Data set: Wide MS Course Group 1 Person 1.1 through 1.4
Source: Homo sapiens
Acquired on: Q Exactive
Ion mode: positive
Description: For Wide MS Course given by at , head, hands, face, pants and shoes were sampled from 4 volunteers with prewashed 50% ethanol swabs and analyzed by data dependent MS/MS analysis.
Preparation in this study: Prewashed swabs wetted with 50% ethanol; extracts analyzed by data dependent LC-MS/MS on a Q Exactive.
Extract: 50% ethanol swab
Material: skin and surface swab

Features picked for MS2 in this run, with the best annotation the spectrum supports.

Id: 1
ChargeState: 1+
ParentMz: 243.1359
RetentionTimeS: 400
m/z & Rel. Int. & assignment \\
243.136 & 38 & C12H15N6+ (precursor) \\
226.180 & 36 &  \\
221.125 & 9 &  \\
220.119 & 60 &  \\
216.127 & 4 &  \\
203.115 & 12 &  \\
202.109 & 100 & C10H12N5+ loss of C2H3N \\
180.177 & 7 &  \\
179.093 & 18 &  \\
175.100 & 10 &  \\
163.150 & 5 &  \\
163.100 & 10 &  \\
162.104 & 4 &  \\
161.082 & 66 & C8H9N4+ loss of C4H6N2 \\
136.089 & 12 &  \\
135.068 & 7 &  \\
134.073 & 8 &  \\
124.088 & 8 &  \\
122.073 & 5 &  \\
120.057 & 11 &  \\
110.073 & 5 &  \\
81.046 & 8 &  \\
Assignment: Composition C12H15N6+; not identified further. Another ion of the same compound would help confirm this.

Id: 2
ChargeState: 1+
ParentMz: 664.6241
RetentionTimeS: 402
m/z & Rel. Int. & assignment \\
646.625 & 7 &  \\
552.338 & 3 &  \\
496.277 & 4 &  \\
426.395 & 13 & C26H52NO3+ \\
298.274 & 15 & C18H36NO2+ \\
281.267 & 23 &  \\
280.263 & 100 & C18H34NO+ \\
280.236 & 4 &  \\
266.252 & 8 &  \\
264.242 & 4 &  \\
263.264 & 3 &  \\
263.241 & 25 &  \\
262.252 & 25 & C18H32N+ \\
123.118 & 3 &  \\
109.103 & 3 &  \\
109.066 & 5 & C7H9O+ \\
107.087 & 7 &  \\
97.102 & 3 &  \\
95.087 & 8 &  \\
93.071 & 4 &  \\
83.087 & 6 &  \\
81.071 & 9 &  \\
Assignment: Composition C42H82NO4+; not identified further.

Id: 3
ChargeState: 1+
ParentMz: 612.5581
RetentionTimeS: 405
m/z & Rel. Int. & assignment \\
578.523 & 17 &  \\
577.518 & 39 & C37H69O4+ loss of H2O + NH3 \\
340.292 & 17 &  \\
339.289 & 66 & C21H39O3+ \\
314.277 & 21 &  \\
313.273 & 100 & C19H37O3+ \\
313.240 & 5 &  \\
309.285 & 7 &  \\
265.256 & 6 &  \\
257.251 & 6 &  \\
135.119 & 9 &  \\
123.118 & 7 &  \\
121.103 & 7 &  \\
109.103 & 17 &  \\
107.087 & 5 & C8H11+ \\
97.102 & 20 & C7H13+ \\
95.086 & 28 & C7H11+ \\
93.071 & 7 &  \\
89.060 & 10 &  \\
85.102 & 13 & C6H13+ \\
83.086 & 23 & C6H11+ \\
81.071 & 24 &  \\
Assignment: Head-group and chain ions give diacylglycerol: DG 16:0_18:1, C37H70O5, [M+NH4]+.

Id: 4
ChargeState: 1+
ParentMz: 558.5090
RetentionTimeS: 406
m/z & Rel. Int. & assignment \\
524.486 & 26 &  \\
523.471 & 61 & C33H63O4+ loss of H2O + NH3 \\
472.562 & 5 &  \\
314.276 & 27 &  \\
313.273 & 96 & C19H37O3+ \\
299.262 & 22 & C21H33N+• \\
286.246 & 29 &  \\
285.242 & 100 & C17H33O3+ \\
279.032 & 20 &  \\
269.251 & 16 &  \\
255.234 & 8 &  \\
222.967 & 6 &  \\
211.209 & 5 &  \\
123.118 & 6 &  \\
109.103 & 25 &  \\
97.102 & 5 &  \\
95.086 & 43 & C7H11+ \\
89.061 & 14 &  \\
85.103 & 23 &  \\
85.077 & 19 &  \\
83.087 & 18 &  \\
81.070 & 30 & C6H9+ \\
Assignment: Precursor ion composition C33H68NO5+; no structure assigned.

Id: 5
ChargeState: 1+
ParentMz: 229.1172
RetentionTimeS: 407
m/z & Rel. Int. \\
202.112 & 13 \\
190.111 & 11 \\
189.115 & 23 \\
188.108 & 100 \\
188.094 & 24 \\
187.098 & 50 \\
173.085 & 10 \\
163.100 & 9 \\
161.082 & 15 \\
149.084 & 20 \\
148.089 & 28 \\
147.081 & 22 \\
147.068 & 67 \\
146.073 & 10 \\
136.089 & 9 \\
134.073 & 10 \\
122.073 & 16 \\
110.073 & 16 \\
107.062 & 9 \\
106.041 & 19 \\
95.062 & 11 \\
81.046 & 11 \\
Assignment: Unassigned.

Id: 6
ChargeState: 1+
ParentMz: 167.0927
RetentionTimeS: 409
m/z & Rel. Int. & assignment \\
167.092 & 14 & C7H11N4O+ (precursor) \\
150.102 & 6 &  \\
126.086 & 6 &  \\
125.082 & 100 & C5H9N4+ loss of C2H2O \\
124.087 & 13 & C6H10N3+ loss of HNCO \\
109.076 & 5 & C6H9N2+ loss of CH2N2O \\
Assignment: Likely formula C7H10N4O ([M+H]+, ion C7H11N4O+). Class: Organonitrogen compounds.
Structure candidates for C7H10N4O [M+H]+, most likely first: 0.06 CC(=O)Nc1nc(C)nc(C)n1 (in silico) | 0.05 CC(=O)Nc1nnc(C)c(C)n1 (in silico) | 0.04 N-[6-(methylamino)pyrimidin-4-yl]acetamide, CNc1cc(NC(C)=O)ncn1 | 0.85 not listed

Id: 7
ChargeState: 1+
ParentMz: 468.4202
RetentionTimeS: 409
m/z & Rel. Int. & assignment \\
468.419 & 100 & C32H54NO+ (precursor) \\
410.377 & 26 & C29H48N+ loss of C3H6O \\
342.321 & 17 &  \\
220.206 & 21 & C15H26N+ \\
159.117 & 14 & C12H15+ \\
152.143 & 35 & C10H18N+ \\
149.135 & 21 &  \\
147.119 & 16 &  \\
137.133 & 15 & C10H17+ \\
135.119 & 28 &  \\
126.091 & 16 & C7H12NO+ \\
123.117 & 28 & C9H15+ \\
121.101 & 24 & C9H13+ \\
119.086 & 18 & C9H11+ \\
109.101 & 49 & C8H13+ \\
107.086 & 36 & C8H11+ \\
105.071 & 16 &  \\
96.081 & 14 & C6H10N+ \\
95.086 & 64 & C7H11+ \\
93.070 & 29 & C7H9+ \\
84.081 & 51 & C5H10N+ \\
81.070 & 96 & C6H9+ \\
Assignment: Likely formula C32H53NO ([M+H]+, ion C32H54NO+). Class: Prenol lipids.

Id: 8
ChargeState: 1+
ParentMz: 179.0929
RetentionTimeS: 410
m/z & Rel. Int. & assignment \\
179.093 & 22 & C8H11N4O+ (precursor) \\
163.097 & 5 &  \\
162.102 & 8 &  \\
161.082 & 7 & C8H9N4+ loss of H2O \\
139.098 & 11 &  \\
139.061 & 10 & C5H7N4O+ loss of C3H4 \\
138.102 & 19 &  \\
138.086 & 6 &  \\
137.106 & 6 &  \\
137.082 & 100 & C6H9N4+ loss of C2H2O \\
136.087 & 20 & C7H10N3+ loss of HNCO \\
122.071 & 12 & C6H8N3+ loss of C2H3NO \\
120.056 & 7 & C6H6N3+ loss of C2H5NO \\
116.972 & 10 &  \\
112.087 & 13 & C5H10N3+ loss of C3HNO \\
111.092 & 8 & C6H11N2+ loss of C2N2O \\
110.072 & 18 & C5H8N3+ loss of C3H3NO \\
109.076 & 5 & C6H9N2+ loss of C2H2N2O \\
97.076 & 11 & C5H9N2+ loss of C3H2N2O \\
96.056 & 8 & C4H6N3+ loss of C4H5NO \\
95.061 & 25 & C5H7N2+ loss of C3H4N2O \\
81.045 & 6 & C4H5N2+ loss of C4H6N2O \\
Assignment: Composition C8H11N4O+; not identified further.

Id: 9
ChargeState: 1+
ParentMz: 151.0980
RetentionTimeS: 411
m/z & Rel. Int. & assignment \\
151.098 & 98 & C7H11N4+ (precursor) \\
136.087 & 13 &  \\
135.092 & 8 &  \\
134.071 & 15 & C7H8N3+ loss of NH3 \\
124.087 & 22 & C6H10N3+ loss of HCN \\
122.072 & 8 & C6H8N3+ loss of CH3N \\
112.088 & 37 & C5H10N3+ loss of C2HN \\
111.091 & 24 & C6H11N2+ loss of CN2 \\
111.080 & 100 &  \\
111.056 & 5 &  \\
110.072 & 73 & C5H8N3+ loss of C2H3N \\
109.076 & 25 & C6H9N2+ loss of CH2N2 \\
107.061 & 5 & C6H7N2+ loss of CH4N2 \\
97.076 & 9 & C5H9N2+ loss of C2H2N2 \\
95.061 & 13 & C5H7N2+ loss of C2H4N2 \\
94.066 & 4 &  \\
93.045 & 5 & C5H5N2+ loss of C2H6N2 \\
88.005 & 8 &  \\
85.077 & 5 & C4H9N2+ loss of C3H2N2 \\
84.056 & 6 & C3H6N3+ loss of C4H5N \\
83.061 & 13 & C4H7N2+ loss of C3H4N2 \\
82.066 & 5 & C5H8N+ loss of C2H3N3 \\
Assignment: Composition C7H11N4+; not identified further. Possibly formed in the source.

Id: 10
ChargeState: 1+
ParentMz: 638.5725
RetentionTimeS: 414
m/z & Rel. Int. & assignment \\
604.551 & 15 &  \\
603.535 & 38 & C39H71O4+ loss of H2O + NH3 \\
597.245 & 4 &  \\
368.329 & 4 &  \\
367.327 & 7 &  \\
342.316 & 4 &  \\
341.310 & 16 &  \\
340.292 & 24 &  \\
339.289 & 100 & C21H39O3+ \\
337.277 & 6 &  \\
283.266 & 4 &  \\
135.118 & 6 & C10H15+ \\
131.082 & 4 &  \\
121.102 & 9 & C9H13+ \\
109.103 & 7 &  \\
97.103 & 16 &  \\
95.087 & 11 &  \\
87.093 & 4 &  \\
85.102 & 4 &  \\
85.077 & 7 &  \\
83.087 & 12 &  \\
81.071 & 18 &  \\
Assignment: Level 3: DG 18:1_18:1 | C39H72O5 | [M+NH4]+. Double-bond positions are not determined.

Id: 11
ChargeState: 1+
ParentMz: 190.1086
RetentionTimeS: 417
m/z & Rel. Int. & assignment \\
190.108 & 30 & C9H12N5+ (precursor) \\
175.098 & 5 &  \\
173.082 & 11 & C9H9N4+ loss of NH3 \\
167.006 & 7 &  \\
163.098 & 7 & C8H11N4+ loss of HCN \\
151.097 & 9 & C7H11N4+ loss of C2HN \\
150.102 & 10 & C8H12N3+ loss of CN2 \\
150.089 & 12 &  \\
149.082 & 100 & C7H9N4+ loss of C2H3N \\
148.087 & 29 & C8H10N3+ loss of CH2N2 \\
136.087 & 4 & C7H10N3+ loss of C2H2N2 \\
134.071 & 5 & C7H8N3+ loss of C2H4N2 \\
124.087 & 17 & C6H10N3+ loss of C3H2N2 \\
122.072 & 10 & C6H8N3+ loss of C3H4N2 \\
111.080 & 8 &  \\
110.072 & 16 & C5H8N3+ loss of C4H4N2 \\
109.076 & 9 & C6H9N2+ loss of C3H3N3 \\
108.056 & 16 & C5H6N3+ loss of C4H6N2 \\
107.061 & 23 & C6H7N2+ loss of C3H5N3 \\
95.061 & 4 &  \\
81.045 & 5 & C4H5N2+ loss of C5H7N3 \\
80.050 & 15 & C5H6N+ loss of C4H6N4 \\
Assignment: Composition C9H12N5+; not identified further.

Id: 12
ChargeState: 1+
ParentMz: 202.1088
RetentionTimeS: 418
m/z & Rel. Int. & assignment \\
202.109 & 29 & C10H12N5+ (precursor) \\
179.093 & 10 &  \\
175.098 & 5 & C9H11N4+ loss of HCN \\
163.098 & 4 & C8H11N4+ loss of C2HN \\
162.087 & 9 &  \\
161.082 & 100 & C8H9N4+ loss of C2H3N \\
136.087 & 4 & C7H10N3+ loss of C3H2N2 \\
135.066 & 4 &  \\
134.071 & 7 & C7H8N3+ loss of C3H4N2 \\
122.072 & 4 & C6H8N3+ loss of C4H4N2 \\
121.064 & 5 &  \\
120.056 & 18 & C6H6N3+ loss of C4H6N2 \\
95.061 & 4 &  \\
93.045 & 7 & C5H5N2+ loss of C5H7N3 \\
79.030 & 6 & C4H3N2+ loss of C6H9N3 \\
Assignment: Composition C10H12N5+; not identified further.

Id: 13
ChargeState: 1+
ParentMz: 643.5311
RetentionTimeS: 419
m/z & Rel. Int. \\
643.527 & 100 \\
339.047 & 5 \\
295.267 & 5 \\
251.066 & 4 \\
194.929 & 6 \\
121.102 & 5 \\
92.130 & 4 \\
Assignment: No confident match or formula.

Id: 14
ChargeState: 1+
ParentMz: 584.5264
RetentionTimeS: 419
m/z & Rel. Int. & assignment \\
550.501 & 9 &  \\
549.490 & 20 & C35H65O4+ loss of H2O + NH3 \\
314.277 & 22 &  \\
313.273 & 100 & C19H37O3+ \\
312.267 & 9 &  \\
311.257 & 38 & C19H35O3+ \\
299.262 & 4 &  \\
285.246 & 4 &  \\
281.251 & 4 &  \\
239.241 & 3 &  \\
135.118 & 4 &  \\
123.119 & 9 &  \\
121.102 & 6 & C9H13+ \\
111.082 & 3 &  \\
109.103 & 10 &  \\
97.102 & 4 &  \\
95.086 & 19 & C7H11+ \\
85.103 & 10 &  \\
83.087 & 10 &  \\
81.071 & 12 &  \\
Assignment: Lipid: DG 16:0_16:1 (C35H66O5, [M+NH4]+).

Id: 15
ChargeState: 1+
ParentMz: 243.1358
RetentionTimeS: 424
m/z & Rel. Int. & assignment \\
243.136 & 42 & C12H15N6+ (precursor) \\
226.180 & 26 &  \\
221.124 & 8 &  \\
220.119 & 43 &  \\
216.127 & 8 &  \\
203.116 & 9 &  \\
202.109 & 100 & C10H12N5+ loss of C2H3N \\
180.178 & 8 &  \\
179.093 & 18 &  \\
175.100 & 12 &  \\
163.100 & 11 &  \\
161.082 & 74 & C8H9N4+ loss of C4H6N2 \\
160.088 & 8 &  \\
149.084 & 8 &  \\
142.161 & 11 &  \\
136.089 & 10 &  \\
135.068 & 8 &  \\
134.073 & 9 &  \\
120.057 & 11 &  \\
110.073 & 11 &  \\
107.968 & 13 &  \\
95.062 & 8 &  \\
Assignment: Composition C12H15N6+; not identified further. Another ion of the same compound would help confirm this.

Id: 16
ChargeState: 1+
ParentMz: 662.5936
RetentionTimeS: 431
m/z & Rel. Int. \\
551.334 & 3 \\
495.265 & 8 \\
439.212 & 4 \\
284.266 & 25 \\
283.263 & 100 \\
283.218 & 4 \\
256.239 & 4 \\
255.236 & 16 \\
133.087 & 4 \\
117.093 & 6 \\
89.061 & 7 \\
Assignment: Unknown.

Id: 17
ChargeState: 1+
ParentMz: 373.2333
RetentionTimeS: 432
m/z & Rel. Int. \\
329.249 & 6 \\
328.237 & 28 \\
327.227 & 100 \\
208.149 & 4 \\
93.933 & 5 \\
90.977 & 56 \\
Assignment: Unknown.

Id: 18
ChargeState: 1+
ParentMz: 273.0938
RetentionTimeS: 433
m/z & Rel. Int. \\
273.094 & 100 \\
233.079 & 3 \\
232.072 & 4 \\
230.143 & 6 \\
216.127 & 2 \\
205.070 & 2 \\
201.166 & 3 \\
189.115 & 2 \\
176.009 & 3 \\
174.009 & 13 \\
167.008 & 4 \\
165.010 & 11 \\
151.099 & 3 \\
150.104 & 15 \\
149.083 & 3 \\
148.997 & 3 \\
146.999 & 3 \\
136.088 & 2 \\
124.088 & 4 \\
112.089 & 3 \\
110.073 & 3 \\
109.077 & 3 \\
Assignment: No confident match or formula.

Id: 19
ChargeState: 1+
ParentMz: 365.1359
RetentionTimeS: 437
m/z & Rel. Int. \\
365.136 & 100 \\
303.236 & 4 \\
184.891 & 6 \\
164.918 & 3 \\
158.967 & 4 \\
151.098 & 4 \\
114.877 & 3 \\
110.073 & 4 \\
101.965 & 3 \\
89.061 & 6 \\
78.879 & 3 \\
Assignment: Unassigned.

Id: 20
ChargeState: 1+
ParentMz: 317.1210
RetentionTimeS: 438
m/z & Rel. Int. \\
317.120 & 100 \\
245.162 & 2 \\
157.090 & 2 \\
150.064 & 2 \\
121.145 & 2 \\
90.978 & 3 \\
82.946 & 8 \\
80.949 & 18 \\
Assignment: Unassigned.

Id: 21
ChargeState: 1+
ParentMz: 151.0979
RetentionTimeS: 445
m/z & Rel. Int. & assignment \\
151.098 & 94 & C7H11N4+ (precursor) \\
136.087 & 15 &  \\
135.092 & 9 &  \\
134.071 & 15 & C7H8N3+ loss of NH3 \\
124.087 & 23 & C6H10N3+ loss of HCN \\
122.071 & 8 & C6H8N3+ loss of CH3N \\
112.088 & 33 & C5H10N3+ loss of C2HN \\
111.091 & 23 & C6H11N2+ loss of CN2 \\
111.079 & 100 &  \\
111.056 & 4 &  \\
110.072 & 73 & C5H8N3+ loss of C2H3N \\
109.076 & 25 & C6H9N2+ loss of CH2N2 \\
107.061 & 5 & C6H7N2+ loss of CH4N2 \\
97.076 & 11 & C5H9N2+ loss of C2H2N2 \\
97.010 & 4 &  \\
95.061 & 12 & C5H7N2+ loss of C2H4N2 \\
94.066 & 4 &  \\
88.005 & 8 &  \\
85.077 & 7 & C4H9N2+ loss of C3H2N2 \\
84.056 & 6 & C3H6N3+ loss of C4H5N \\
83.061 & 13 & C4H7N2+ loss of C3H4N2 \\
82.066 & 5 & C5H8N+ loss of C2H3N3 \\
Assignment: Composition C7H11N4+; not identified further.

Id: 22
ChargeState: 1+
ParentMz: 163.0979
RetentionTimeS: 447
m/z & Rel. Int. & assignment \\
163.098 & 100 & C8H11N4+ (precursor) \\
148.087 & 9 &  \\
146.071 & 5 & C8H8N3+ loss of NH3 \\
140.082 & 9 &  \\
136.087 & 36 & C7H10N3+ loss of HCN \\
124.087 & 13 & C6H10N3+ loss of C2HN \\
123.092 & 6 & C7H11N2+ loss of CN2 \\
123.079 & 28 & C6H9N3+• \\
123.067 & 7 & C5H7N4+ loss of C3H4 \\
122.071 & 89 & C6H8N3+ loss of C2H3N \\
121.076 & 9 & C7H9N2+ loss of CH2N2 \\
121.064 & 6 &  \\
120.056 & 5 & C6H6N3+ loss of C2H5N \\
109.076 & 4 & C6H9N2+ loss of C2H2N2 \\
107.061 & 7 & C6H7N2+ loss of C2H4N2 \\
105.034 & 8 &  \\
98.072 & 5 & C4H8N3+ loss of C4H3N \\
97.076 & 12 & C5H9N2+ loss of C3H2N2 \\
95.061 & 14 & C5H7N2+ loss of C3H4N2 \\
83.061 & 16 & C4H7N2+ loss of C4H4N2 \\
82.053 & 25 &  \\
81.045 & 33 & C4H5N2+ loss of C4H6N2 \\
Assignment: Composition C8H11N4+; not identified further.

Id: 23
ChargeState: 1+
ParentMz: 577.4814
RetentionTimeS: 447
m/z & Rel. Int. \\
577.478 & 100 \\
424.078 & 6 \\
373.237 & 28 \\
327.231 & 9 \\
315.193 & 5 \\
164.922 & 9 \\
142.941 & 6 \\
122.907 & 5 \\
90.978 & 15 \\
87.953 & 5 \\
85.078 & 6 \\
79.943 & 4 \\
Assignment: Unknown.

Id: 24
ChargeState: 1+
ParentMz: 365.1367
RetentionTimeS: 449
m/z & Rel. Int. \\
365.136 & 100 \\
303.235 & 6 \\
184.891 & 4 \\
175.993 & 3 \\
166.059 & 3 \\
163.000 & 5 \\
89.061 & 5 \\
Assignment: Not annotated.

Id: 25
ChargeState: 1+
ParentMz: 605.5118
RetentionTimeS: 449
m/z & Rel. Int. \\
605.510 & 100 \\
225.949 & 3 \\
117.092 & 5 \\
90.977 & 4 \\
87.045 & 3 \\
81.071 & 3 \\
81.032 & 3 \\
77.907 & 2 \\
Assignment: Unknown.
